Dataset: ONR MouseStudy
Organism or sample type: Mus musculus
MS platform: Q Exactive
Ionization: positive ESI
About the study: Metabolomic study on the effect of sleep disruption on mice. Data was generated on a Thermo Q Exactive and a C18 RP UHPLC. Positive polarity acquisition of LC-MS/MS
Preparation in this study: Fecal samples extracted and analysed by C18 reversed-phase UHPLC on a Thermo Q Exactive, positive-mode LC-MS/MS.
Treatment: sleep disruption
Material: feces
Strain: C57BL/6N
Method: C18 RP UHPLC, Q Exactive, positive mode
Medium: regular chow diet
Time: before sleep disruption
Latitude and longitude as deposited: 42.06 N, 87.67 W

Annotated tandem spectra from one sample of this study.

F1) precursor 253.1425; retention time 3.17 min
105.0699(16%) [C8H9+]
107.0855(13%) [C8H11+]
121.1011(12%)
123.1168(25%) [C9H15+]
147.1168(80%) [C11H15+]
165.1274(100%) [C11H17O+ loss of C3H4O3]
166.1308(12%)
183.1380(16%) [C11H19O2+ loss of C3H2O2]
193.1223(12%) [C12H17O2+ loss of C2H4O2]
229.1432(17%)
ID: Composition C14H21O4+; not identified further. Confidence 0.99.

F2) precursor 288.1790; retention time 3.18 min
107.0855(16%) [C8H11+]
121.1011(16%)
147.1168(56%) [C11H15+]
165.1275(100%) [C11H17O+]
183.1377(21%) [C11H19O2+]
193.1224(19%) [C12H17O2+ loss of C2H9NO3]
229.1438(51%) [C12H21O4+ loss of C2H5NO]
235.1327(21%) [C14H19O3+ loss of 2 H2O + NH3]
248.0641(22%)
253.1435(25%) [C14H21O4+ loss of H2O + NH3]
ID: Likely formula C14H22O5 ([M+NH4]+, ion C14H26NO5+). Confidence 0.98.

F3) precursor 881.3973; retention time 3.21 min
70.0656(5%) [C4H8N+]
72.0812(5%) [C4H10N+]
86.0965(6%) [C5H12N+]
145.0283(14%) [C9H5O2+]
177.0547(100%) [C10H9O3+]
178.0581(11%)
265.1544(45%) [C14H21N2O3+]
266.1574(5%)
441.2013(17%)
463.1868(5%)
ID: Composition C48H57N4O12+; not identified further. Confidence 0.97.
Candidates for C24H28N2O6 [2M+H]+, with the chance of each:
30% Diferuloyl putrescine, COc1cc(C=CC(=O)NCCCCNC(=O)C=Cc2ccc(O)c(OC)c2)ccc1O
70% other

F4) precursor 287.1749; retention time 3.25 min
168.0807(5%)
200.1431(4%)
214.1593(5%)
226.1593(4%)
228.1384(14%) [C15H18NO+ loss of C2H5NO]
243.1852(5%)
270.1486(100%) [C17H20NO2+ loss of NH3]
271.1519(21%)
287.1746(11%) [C17H23N2O2+ precursor]
ID: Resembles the [M+H]+ spectrum of Tryptophan butyl ester (CCCCOC(=O)C(N)Cc1c[nH]c2ccccc12, m/z 261.1598); the precursor differs by +C2H2. Ion C17H23N2O2+, neutral C17H22N2O2. The scaffold is a hypothesis.

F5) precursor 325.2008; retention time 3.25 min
55.0548(16%) [C4H7+]
81.0702(9%) [C6H9+]
83.0493(100%) [C5H7O+]
93.0698(8%) [C7H9+]
95.0857(10%) [C7H11+]
133.1013(10%) [C10H13+]
207.1383(20%) [C13H19O2+]
261.1849(11%) [C17H25O2+ loss of CH2O2 + H2O]
289.1797(17%) [C18H25O3+ loss of 2 H2O]
325.1981(43%) [C18H29O5+ precursor]
ID: Composition C18H29O5+; not identified further. Confidence 1.00.

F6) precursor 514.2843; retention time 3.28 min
70.0655(11%) [C4H8N+]
84.0810(12%) [C5H10N+]
86.0966(10%) [C5H12N+]
126.0220(100%) [C2H8NO3S+]
140.0683(19%)
335.2364(21%) [C24H31O+]
353.2485(11%)
460.2554(9%) [C26H38NO4S+ loss of 3 H2O]
478.2612(15%) [C26H40NO5S+ loss of 2 H2O]
496.2695(9%) [C26H42NO6S+ loss of H2O]
ID: Likely formula C26H43NO7S ([M+H]+, ion C26H44NO7S+). Confidence 0.91.
Candidates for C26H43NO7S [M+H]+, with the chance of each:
6% CC(CCC(=O)NCCS(=O)(=O)O)C1CCC2C3C(=O)C(O)C4CC(O)CCC4(C)C3CCC12C (in silico)
6% 7-oxo-taurodeoxycholate, CC(CCC(=O)NCCS(=O)(=O)O)C1CCC2C3C(=O)CC4CC(O)CCC4(C)C3CC(O)C12C
88% other

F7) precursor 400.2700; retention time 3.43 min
60.0812(19%) [C3H10N+]
69.0702(11%) [C5H9+]
81.0701(11%) [C6H9+]
85.0285(30%) [C4H5O2+]
95.0855(18%) [C7H11+]
119.0856(10%) [C9H11+]
135.1168(14%) [C10H15+]
161.1325(17%) [C12H17+]
179.1432(10%) [C12H19O+]
400.2702(100%) [C21H38NO6+ precursor]
ID: CAR 14:2;O2, C21H37NO6, [M+H]+; acylcarnitine by its class-specific fragments.

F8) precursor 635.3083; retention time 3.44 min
140.0699(33%) [C7H10NO2+]
166.0862(36%) [C9H12NO2+]
297.1230(59%) [C17H17N2O3+]
337.1175(78%) [C19H17N2O4+]
338.1250(57%) [C16H20NO7+]
339.1337(100%) [C19H19N2O4+]
371.1591(31%)
462.2027(97%)
463.2056(32%)
603.2795(33%) [C33H39N4O7+ loss of CH4O]
ID: Likely formula C34H42N4O8 ([M+H]+, ion C34H43N4O8+). Likely class: Tetrapyrroles and derivatives. Confidence 0.90.
Candidates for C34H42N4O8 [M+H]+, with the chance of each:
12% CCC1=C(C)C(Cc2[nH]c(C3c4[nH]c(CC5NC(=O)C(C)=C5CCO)c(C)c4C(=O)C3C(=O)OC)c(CCC(=O)O)c2C)NC1=O (in silico)
88% other
